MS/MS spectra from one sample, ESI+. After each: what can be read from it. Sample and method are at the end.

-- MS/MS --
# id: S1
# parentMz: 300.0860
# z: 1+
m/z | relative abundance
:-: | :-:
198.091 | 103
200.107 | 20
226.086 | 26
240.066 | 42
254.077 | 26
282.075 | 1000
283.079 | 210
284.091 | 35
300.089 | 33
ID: Composition C16H14NO5+; not identified further. Retention 3.8 min.
Peaks:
  300.089 C16H14NO5+ precursor
  282.075 C16H12NO4+ loss of H2O
  240.066 C14H10NO3+ loss of C2H4O2
  198.091 C13H12NO+ loss of C3H2O4

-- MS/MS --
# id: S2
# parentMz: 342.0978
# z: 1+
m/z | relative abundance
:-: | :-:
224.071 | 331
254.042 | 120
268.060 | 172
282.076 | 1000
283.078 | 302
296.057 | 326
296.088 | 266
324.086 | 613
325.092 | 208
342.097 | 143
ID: Ion C18H16NO6+, likely [M+H]+ of C18H15NO6; structure open. Retention 4.4 min.
Peaks:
  342.097 C18H16NO6+ precursor
  324.086 C18H14NO5+ loss of H2O
  296.057 C16H10NO5+ loss of C2H6O
  282.076 C16H12NO4+ loss of C2H4O2
  268.060 C15H10NO4+ loss of C3H6O2
  224.071 C14H10NO2+ loss of C4H6O4

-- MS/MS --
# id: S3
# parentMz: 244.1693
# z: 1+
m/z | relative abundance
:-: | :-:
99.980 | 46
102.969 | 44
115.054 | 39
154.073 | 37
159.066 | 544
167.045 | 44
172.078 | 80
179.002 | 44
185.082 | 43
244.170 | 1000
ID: Ion C16H22NO+, likely [M+H]+ of C16H21NO; structure open. Class: Quinolines and derivatives. Retention 5.4 min.
Peaks:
  244.170 C16H22NO+ precursor
  115.054 C9H7+ loss of C7H15NO
Structure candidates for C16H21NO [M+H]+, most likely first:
  2-(5-methylhexyl)-1H-quinolin-4-one, CC(C)CCCCc1cc(=O)c2ccccc2[nH]1 17%
  HHQ, CCCCCCCc1cc(=O)c2ccccc2[nH]1 10%
  not listed 73%

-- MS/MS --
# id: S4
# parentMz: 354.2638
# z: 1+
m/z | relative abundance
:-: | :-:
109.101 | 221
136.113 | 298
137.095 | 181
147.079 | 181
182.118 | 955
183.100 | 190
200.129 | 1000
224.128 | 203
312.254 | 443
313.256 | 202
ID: Composition C20H36NO4+; not identified further. Retention 6.8 min.
Peaks:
  312.254 C18H34NO3+ loss of C2H2O
  224.128 C12H18NO3+ loss of C8H18O
  200.129 C10H18NO3+ loss of C10H18O
  183.100 C10H15O3+ loss of C10H21NO
  182.118 C10H16NO2+ loss of C10H20O2
  147.079 C10H11O+
  137.095 C9H13O+
  136.113 C9H14N+
  109.101 C8H13+

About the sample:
Acquired on: impact
Medium: SCFM1 artificial sputum medium
Time: 72 h
Setting: static 24-well plate, 37 C
Run type: medium control
Study: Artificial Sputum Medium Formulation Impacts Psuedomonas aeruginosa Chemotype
